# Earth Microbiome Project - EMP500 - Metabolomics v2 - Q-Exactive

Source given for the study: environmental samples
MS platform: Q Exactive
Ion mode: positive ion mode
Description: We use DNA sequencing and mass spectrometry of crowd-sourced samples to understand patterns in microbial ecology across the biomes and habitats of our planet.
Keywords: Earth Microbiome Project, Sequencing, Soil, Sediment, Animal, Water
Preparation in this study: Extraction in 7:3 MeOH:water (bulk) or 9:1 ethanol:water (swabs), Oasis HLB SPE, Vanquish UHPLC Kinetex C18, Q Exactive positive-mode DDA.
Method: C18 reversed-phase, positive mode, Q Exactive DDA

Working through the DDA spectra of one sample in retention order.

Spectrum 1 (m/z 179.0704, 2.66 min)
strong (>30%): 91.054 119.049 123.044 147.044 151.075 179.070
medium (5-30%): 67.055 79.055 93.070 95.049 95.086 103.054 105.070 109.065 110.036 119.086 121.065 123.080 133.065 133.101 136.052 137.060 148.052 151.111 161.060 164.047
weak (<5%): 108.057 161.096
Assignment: The ion is C10H11O3+.
Peak formulas, by exact mass: 67.055 C5H7+; 79.055 C6H7+; 91.054 C7H7+; 93.070 C7H9+; 95.049 C6H7O+; 95.086 C7H11+; 103.054 C8H7+; 105.070 C8H9+; 109.065 C7H9O+; 119.049 C8H7O+; 121.065 C8H9O+; 123.044 C7H7O2+; 123.080 C8H11O+; 133.065 C9H9O+; 136.052 C8H8O2+•; 137.060 C8H9O2+; 147.044 C9H7O2+; 151.075 C9H11O2+; 161.060 C10H9O2+; 179.070 C10H11O3+ precursor

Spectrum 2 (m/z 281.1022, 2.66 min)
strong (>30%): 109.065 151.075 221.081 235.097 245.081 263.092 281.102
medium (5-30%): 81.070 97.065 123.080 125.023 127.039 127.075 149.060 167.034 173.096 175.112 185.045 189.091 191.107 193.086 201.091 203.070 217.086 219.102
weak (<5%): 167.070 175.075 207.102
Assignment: The ion is C14H17O6+.
Peak formulas, by exact mass: 81.070 C6H9+; 97.065 C6H9O+; 109.065 C7H9O+; 123.080 C8H11O+; 125.023 C6H5O3+; 127.039 C6H7O3+; 127.075 C7H11O2+; 149.060 C9H9O2+; 151.075 C9H11O2+; 167.034 C8H7O4+; 167.070 C9H11O3+; 173.096 C12H13O+; 175.075 C11H11O2+; 175.112 C12H15O+; 185.045 C8H9O5+; 189.091 C12H13O2+; 191.107 C12H15O2+; 193.086 C11H13O3+; 201.091 C13H13O2+; 203.070 C12H11O3+; 207.102 C12H15O3+; 217.086 C13H13O3+; 219.102 C13H15O3+; 221.081 C12H13O4+; 235.097 C13H15O4+; 245.081 C14H13O4+; 263.092 C14H15O5+; 281.102 C14H17O6+ precursor

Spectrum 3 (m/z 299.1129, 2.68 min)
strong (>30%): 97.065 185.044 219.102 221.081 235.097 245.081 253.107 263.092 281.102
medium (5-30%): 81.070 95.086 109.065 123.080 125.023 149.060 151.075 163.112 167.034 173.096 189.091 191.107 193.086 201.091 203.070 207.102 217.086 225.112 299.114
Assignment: Likely formula C14H18O7 ([M+H]+, ion C14H19O7+).
Peak formulas, by exact mass: 81.070 C6H9+; 95.086 C7H11+; 97.065 C6H9O+; 109.065 C7H9O+; 123.080 C8H11O+; 125.023 C6H5O3+; 149.060 C9H9O2+; 151.075 C9H11O2+; 163.112 C11H15O+; 167.034 C8H7O4+; 173.096 C12H13O+; 185.044 C8H9O5+; 189.091 C12H13O2+; 191.107 C12H15O2+; 193.086 C11H13O3+; 201.091 C13H13O2+; 203.070 C12H11O3+; 207.102 C12H15O3+; 217.086 C13H13O3+; 219.102 C13H15O3+; 221.081 C12H13O4+; 225.112 C12H17O4+; 235.097 C13H15O4+; 245.081 C14H13O4+; 253.107 C13H17O5+; 263.092 C14H15O5+; 281.102 C14H17O6+; 299.114 C14H19O7+ precursor

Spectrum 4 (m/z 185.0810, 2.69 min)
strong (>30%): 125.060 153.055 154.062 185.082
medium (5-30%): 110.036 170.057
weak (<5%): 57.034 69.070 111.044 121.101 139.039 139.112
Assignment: 3,4,5-Trimethoxyphenol, C9H12O4, [M+H]+, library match (level 2). SMILES O(C)c1cc(O)cc(OC)c1OC.
Peak formulas, by exact mass: 111.044 C6H7O2+; 125.060 C7H9O2+; 139.039 C7H7O3+; 153.055 C8H9O3+; 154.062 C8H10O3+•; 185.082 C9H13O4+ precursor

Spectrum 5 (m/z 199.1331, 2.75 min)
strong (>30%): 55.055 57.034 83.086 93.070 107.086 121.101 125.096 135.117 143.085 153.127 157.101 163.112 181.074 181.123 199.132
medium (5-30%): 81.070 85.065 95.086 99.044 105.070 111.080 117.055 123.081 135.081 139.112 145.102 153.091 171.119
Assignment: The ion is C11H19O3+.
Peak formulas, by exact mass: 55.055 C4H7+; 57.034 C3H5O+; 81.070 C6H9+; 83.086 C6H11+; 85.065 C5H9O+; 93.070 C7H9+; 95.086 C7H11+; 99.044 C5H7O2+; 105.070 C8H9+; 107.086 C8H11+; 111.080 C7H11O+; 117.055 C5H9O3+; 123.081 C8H11O+; 125.096 C8H13O+; 135.081 C9H11O+; 139.112 C9H15O+; 153.091 C9H13O2+; 153.127 C10H17O+; 163.112 C11H15O+; 181.123 C11H17O2+; 199.132 C11H19O3+ precursor

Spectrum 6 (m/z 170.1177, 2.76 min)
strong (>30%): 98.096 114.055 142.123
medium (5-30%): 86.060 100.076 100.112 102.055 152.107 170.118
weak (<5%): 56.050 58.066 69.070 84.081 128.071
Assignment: The ion is C9H16NO2+.
Peak formulas, by exact mass: 86.060 C4H8NO+; 98.096 C6H12N+; 100.076 C5H10NO+; 100.112 C6H14N+; 102.055 C4H8NO2+; 114.055 C5H8NO2+; 142.123 C8H16NO+; 152.107 C9H14NO+; 170.118 C9H16NO2+ precursor

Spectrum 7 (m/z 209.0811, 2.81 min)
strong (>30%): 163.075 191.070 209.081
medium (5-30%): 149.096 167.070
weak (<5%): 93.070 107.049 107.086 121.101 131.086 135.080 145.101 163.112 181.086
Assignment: Likely formula C11H12O4 ([M+H]+, ion C11H13O4+).
Peak formulas, by exact mass: 163.075 C10H11O2+; 167.070 C9H11O3+; 191.070 C11H11O3+; 209.081 C11H13O4+ precursor
Structure candidates for C11H12O4 [M+H]+, most likely first: 8-hydroxy-6-methoxy-7-methyl-3,4-dihydroisochromen-1-one, COc1cc2c(c(O)c1C)C(=O)OCC2: 0.21; 8-hydroxy-6-methoxy-5-methyl-3,4-dihydroisochromen-1-one, COc1cc(O)c2c(c1C)CCOC2=O: 0.09; 3-hydroxy-6-methoxy-4,5-dimethylphthalaldehyde, COc1c(C)c(C)c(O)c(C=O)c1C=O: 0.03; something else: 0.67

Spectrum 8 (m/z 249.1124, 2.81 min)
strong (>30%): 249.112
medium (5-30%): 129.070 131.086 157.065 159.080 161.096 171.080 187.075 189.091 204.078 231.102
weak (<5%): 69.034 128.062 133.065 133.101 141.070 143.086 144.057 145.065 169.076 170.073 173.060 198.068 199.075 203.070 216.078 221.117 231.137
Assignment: The ion is C14H17O4+.
Peak formulas, by exact mass: 69.034 C4H5O+; 129.070 C10H9+; 131.086 C10H11+; 133.065 C9H9O+; 141.070 C11H9+; 143.086 C11H11+; 144.057 C10H8O+•; 145.065 C10H9O+; 157.065 C11H9O+; 159.080 C11H11O+; 161.096 C11H13O+; 170.073 C12H10O+•; 171.080 C12H11O+; 173.060 C11H9O2+; 187.075 C12H11O2+; 189.091 C12H13O2+; 199.075 C13H11O2+; 203.070 C12H11O3+; 204.078 C12H12O3+•; 216.078 C13H12O3+•; 221.117 C13H17O3+; 231.102 C14H15O3+; 249.112 C14H17O4+ precursor

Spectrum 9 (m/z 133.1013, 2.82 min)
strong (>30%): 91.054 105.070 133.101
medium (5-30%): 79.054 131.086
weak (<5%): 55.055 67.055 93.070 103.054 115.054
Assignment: The ion is C10H13+.
Peak formulas, by exact mass: 67.055 C5H7+; 79.054 C6H7+; 91.054 C7H7+; 105.070 C8H9+

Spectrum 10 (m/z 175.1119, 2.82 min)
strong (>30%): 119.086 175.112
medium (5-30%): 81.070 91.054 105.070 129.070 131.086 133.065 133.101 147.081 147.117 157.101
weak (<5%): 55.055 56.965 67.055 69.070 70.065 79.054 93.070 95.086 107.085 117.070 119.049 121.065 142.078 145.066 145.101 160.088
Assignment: The ion is C12H15O+.
Peak formulas, by exact mass: 55.055 C4H7+; 67.055 C5H7+; 69.070 C5H9+; 79.054 C6H7+; 81.070 C6H9+; 91.054 C7H7+; 93.070 C7H9+; 95.086 C7H11+; 105.070 C8H9+; 107.085 C8H11+; 117.070 C9H9+; 119.049 C8H7O+; 119.086 C9H11+; 121.065 C8H9O+; 129.070 C10H9+; 131.086 C10H11+; 133.065 C9H9O+; 142.078 C11H10+•; 145.066 C10H9O+; 147.081 C10H11O+; 147.117 C11H15+; 157.101 C12H13+; 175.112 C12H15O+ precursor

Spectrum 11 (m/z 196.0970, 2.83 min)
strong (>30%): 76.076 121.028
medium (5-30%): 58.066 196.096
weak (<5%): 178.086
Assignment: Likely formula C10H13NO3 ([M+H]+, ion C10H14NO3+). Class: Benzene and substituted derivatives.
Peak formulas, by exact mass: 58.066 C3H8N+; 76.076 C3H10NO+; 121.028 C7H5O2+; 196.096 C10H14NO3+ precursor
Structure candidates for C10H13NO3 [M+H]+, most likely first: 2-hydroxy-N-(3-hydroxypropyl)benzamide, O=C(NCCCO)c1ccccc1O (in silico): 0.06; 2-hydroxy-N-[(2R)-1-hydroxypropan-2-yl]benzamide, CC(CO)NC(=O)c1ccccc1O: 0.04; something else: 0.90

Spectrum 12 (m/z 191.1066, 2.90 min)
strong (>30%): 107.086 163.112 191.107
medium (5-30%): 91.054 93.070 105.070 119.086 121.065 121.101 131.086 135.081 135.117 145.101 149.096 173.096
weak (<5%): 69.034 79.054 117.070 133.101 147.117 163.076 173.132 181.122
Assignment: The ion is C12H15O2+.
Peak formulas, by exact mass: 79.054 C6H7+; 91.054 C7H7+; 93.070 C7H9+; 105.070 C8H9+; 107.086 C8H11+; 119.086 C9H11+; 121.065 C8H9O+; 131.086 C10H11+; 135.081 C9H11O+; 149.096 C10H13O+; 163.112 C11H15O+; 173.096 C12H13O+; 191.107 C12H15O2+ precursor

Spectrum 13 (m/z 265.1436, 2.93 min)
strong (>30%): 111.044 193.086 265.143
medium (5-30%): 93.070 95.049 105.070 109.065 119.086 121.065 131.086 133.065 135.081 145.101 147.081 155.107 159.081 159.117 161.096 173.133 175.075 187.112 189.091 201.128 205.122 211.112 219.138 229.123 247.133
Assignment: The ion is C15H21O4+.
Peak formulas, by exact mass: 93.070 C7H9+; 95.049 C6H7O+; 105.070 C8H9+; 109.065 C7H9O+; 111.044 C6H7O2+; 119.086 C9H11+; 121.065 C8H9O+; 131.086 C10H11+; 133.065 C9H9O+; 135.081 C9H11O+; 147.081 C10H11O+; 155.107 C9H15O2+; 159.081 C11H11O+; 161.096 C11H13O+; 173.133 C13H17+; 175.075 C11H11O2+; 187.112 C13H15O+; 189.091 C12H13O2+; 193.086 C11H13O3+; 201.128 C14H17O+; 205.122 C13H17O2+; 211.112 C15H15O+; 219.138 C14H19O2+; 229.123 C15H17O2+; 247.133 C15H19O3+; 265.143 C15H21O4+ precursor

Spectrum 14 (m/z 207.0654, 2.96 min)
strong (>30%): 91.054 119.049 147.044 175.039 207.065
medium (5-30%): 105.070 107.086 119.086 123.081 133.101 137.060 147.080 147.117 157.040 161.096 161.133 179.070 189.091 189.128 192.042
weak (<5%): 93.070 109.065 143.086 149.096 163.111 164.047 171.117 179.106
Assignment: The ion is C11H11O4+. Class: Cinnamic acids and derivatives.
Peak formulas, by exact mass: 91.054 C7H7+; 93.070 C7H9+; 105.070 C8H9+; 107.086 C8H11+; 109.065 C7H9O+; 119.049 C8H7O+; 119.086 C9H11+; 123.081 C8H11O+; 137.060 C8H9O2+; 147.044 C9H7O2+; 175.039 C10H7O3+; 179.070 C10H11O3+; 192.042 C10H8O4+•; 207.065 C11H11O4+ precursor

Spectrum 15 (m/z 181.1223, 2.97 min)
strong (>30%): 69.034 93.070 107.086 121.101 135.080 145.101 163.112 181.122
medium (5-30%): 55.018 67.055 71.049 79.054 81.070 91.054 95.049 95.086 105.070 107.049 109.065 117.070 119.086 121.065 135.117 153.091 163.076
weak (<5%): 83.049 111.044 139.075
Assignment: The ion is C11H17O2+.
Peak formulas, by exact mass: 55.018 C3H3O+; 67.055 C5H7+; 69.034 C4H5O+; 71.049 C4H7O+; 79.054 C6H7+; 81.070 C6H9+; 83.049 C5H7O+; 91.054 C7H7+; 93.070 C7H9+; 95.049 C6H7O+; 95.086 C7H11+; 105.070 C8H9+; 107.049 C7H7O+; 107.086 C8H11+; 109.065 C7H9O+; 117.070 C9H9+; 119.086 C9H11+; 121.065 C8H9O+; 135.080 C9H11O+; 153.091 C9H13O2+; 163.112 C11H15O+; 181.122 C11H17O2+ precursor

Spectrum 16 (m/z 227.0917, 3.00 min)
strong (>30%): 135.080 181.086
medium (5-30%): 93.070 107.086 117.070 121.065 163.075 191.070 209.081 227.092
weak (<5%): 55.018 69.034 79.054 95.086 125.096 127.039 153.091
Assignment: Likely formula C11H14O5 ([M+H]+, ion C11H15O5+).
Peak formulas, by exact mass: 93.070 C7H9+; 95.086 C7H11+; 107.086 C8H11+; 117.070 C9H9+; 121.065 C8H9O+; 125.096 C8H13O+; 135.080 C9H11O+; 163.075 C10H11O2+; 181.086 C10H13O3+; 191.070 C11H11O3+; 209.081 C11H13O4+; 227.092 C11H15O5+ precursor

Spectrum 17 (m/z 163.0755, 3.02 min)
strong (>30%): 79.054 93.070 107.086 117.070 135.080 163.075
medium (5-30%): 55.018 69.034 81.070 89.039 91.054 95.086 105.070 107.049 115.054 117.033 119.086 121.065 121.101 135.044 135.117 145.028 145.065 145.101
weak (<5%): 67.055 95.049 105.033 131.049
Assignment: The ion is C10H11O2+. May be an in-source fragment of 16.
Peak formulas, by exact mass: 55.018 C3H3O+; 67.055 C5H7+; 69.034 C4H5O+; 79.054 C6H7+; 81.070 C6H9+; 89.039 C7H5+; 91.054 C7H7+; 93.070 C7H9+; 95.049 C6H7O+; 105.033 C7H5O+; 105.070 C8H9+; 107.049 C7H7O+; 107.086 C8H11+; 115.054 C9H7+; 117.033 C8H5O+; 117.070 C9H9+; 119.086 C9H11+; 121.065 C8H9O+; 131.049 C9H7O+; 135.044 C8H7O2+; 135.080 C9H11O+; 145.065 C10H9O+; 163.075 C10H11O2+ precursor

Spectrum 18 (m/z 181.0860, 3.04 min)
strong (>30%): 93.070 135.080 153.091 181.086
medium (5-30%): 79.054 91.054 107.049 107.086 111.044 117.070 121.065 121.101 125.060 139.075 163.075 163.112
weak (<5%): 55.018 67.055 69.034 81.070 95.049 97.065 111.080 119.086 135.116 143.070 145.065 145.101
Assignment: The ion is C10H13O3+. Co-elutes with 16, which gives this ion as a fragment: possibly formed in the source.
Peak formulas, by exact mass: 55.018 C3H3O+; 79.054 C6H7+; 81.070 C6H9+; 91.054 C7H7+; 93.070 C7H9+; 107.049 C7H7O+; 107.086 C8H11+; 111.044 C6H7O2+; 117.070 C9H9+; 119.086 C9H11+; 121.065 C8H9O+; 125.060 C7H9O2+; 135.080 C9H11O+; 139.075 C8H11O2+; 153.091 C9H13O2+; 163.075 C10H11O2+; 181.086 C10H13O3+ precursor

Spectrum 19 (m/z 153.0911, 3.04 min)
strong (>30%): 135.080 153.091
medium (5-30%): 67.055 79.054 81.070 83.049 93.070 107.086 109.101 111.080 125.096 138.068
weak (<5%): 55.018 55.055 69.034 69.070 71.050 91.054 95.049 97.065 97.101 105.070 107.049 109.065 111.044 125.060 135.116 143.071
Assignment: The ion is C9H13O2+.
Peak formulas, by exact mass: 55.018 C3H3O+; 55.055 C4H7+; 67.055 C5H7+; 69.034 C4H5O+; 79.054 C6H7+; 81.070 C6H9+; 83.049 C5H7O+; 91.054 C7H7+; 93.070 C7H9+; 97.065 C6H9O+; 107.086 C8H11+; 109.065 C7H9O+; 109.101 C8H13+; 111.044 C6H7O2+; 111.080 C7H11O+; 125.060 C7H9O2+; 125.096 C8H13O+; 135.080 C9H11O+; 138.068 C8H10O2+•; 153.091 C9H13O2+ precursor

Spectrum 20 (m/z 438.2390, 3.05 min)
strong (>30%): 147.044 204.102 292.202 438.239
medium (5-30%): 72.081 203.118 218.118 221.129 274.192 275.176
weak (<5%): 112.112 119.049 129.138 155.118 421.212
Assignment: Level 3: C25H31N3O4 | [M+H]+ | Dicoumaroyl Spermidine or isomer | O=C(C=Cc1ccc(O)cc1)NCCCCNCCCNC(=O)C=Cc1ccc(O)cc1. Class: Benzenoids > Benzene and substituted derivatives.
Peak formulas, by exact mass: 72.081 C4H10N+; 119.049 C8H7O+; 129.138 C7H17N2+; 147.044 C9H7O2+; 203.118 C12H15N2O+; 204.102 C12H14NO2+; 221.129 C12H17N2O2+; 274.192 C16H24N3O+; 275.176 C16H23N2O2+; 292.202 C16H26N3O2+; 421.212 C25H29N2O4+; 438.239 C25H32N3O4+ precursor

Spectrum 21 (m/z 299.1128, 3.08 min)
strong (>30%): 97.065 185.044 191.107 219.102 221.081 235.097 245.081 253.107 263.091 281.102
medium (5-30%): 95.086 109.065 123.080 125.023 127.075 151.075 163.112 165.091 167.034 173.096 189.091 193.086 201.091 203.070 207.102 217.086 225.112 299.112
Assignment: Likely formula C14H18O7 ([M+H]+, ion C14H19O7+).
Peak formulas, by exact mass: 95.086 C7H11+; 97.065 C6H9O+; 109.065 C7H9O+; 123.080 C8H11O+; 125.023 C6H5O3+; 127.075 C7H11O2+; 151.075 C9H11O2+; 163.112 C11H15O+; 165.091 C10H13O2+; 167.034 C8H7O4+; 173.096 C12H13O+; 185.044 C8H9O5+; 189.091 C12H13O2+; 191.107 C12H15O2+; 193.086 C11H13O3+; 201.091 C13H13O2+; 203.070 C12H11O3+; 207.102 C12H15O3+; 217.086 C13H13O3+; 219.102 C13H15O3+; 221.081 C12H13O4+; 225.112 C12H17O4+; 235.097 C13H15O4+; 245.081 C14H13O4+; 253.107 C13H17O5+; 263.091 C14H15O5+; 281.102 C14H17O6+; 299.112 C14H19O7+ precursor

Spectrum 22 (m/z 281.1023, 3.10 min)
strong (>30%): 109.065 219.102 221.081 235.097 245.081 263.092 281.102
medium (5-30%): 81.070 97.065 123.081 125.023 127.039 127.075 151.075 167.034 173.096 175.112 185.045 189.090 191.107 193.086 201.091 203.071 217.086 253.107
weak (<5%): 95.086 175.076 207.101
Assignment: The ion is C14H17O6+.
Peak formulas, by exact mass: 81.070 C6H9+; 97.065 C6H9O+; 109.065 C7H9O+; 123.081 C8H11O+; 125.023 C6H5O3+; 127.039 C6H7O3+; 127.075 C7H11O2+; 151.075 C9H11O2+; 167.034 C8H7O4+; 173.096 C12H13O+; 175.076 C11H11O2+; 175.112 C12H15O+; 185.045 C8H9O5+; 189.090 C12H13O2+; 191.107 C12H15O2+; 193.086 C11H13O3+; 201.091 C13H13O2+; 203.071 C12H11O3+; 207.101 C12H15O3+; 217.086 C13H13O3+; 219.102 C13H15O3+; 221.081 C12H13O4+; 235.097 C13H15O4+; 245.081 C14H13O4+; 253.107 C13H17O5+; 263.092 C14H15O5+; 281.102 C14H17O6+ precursor
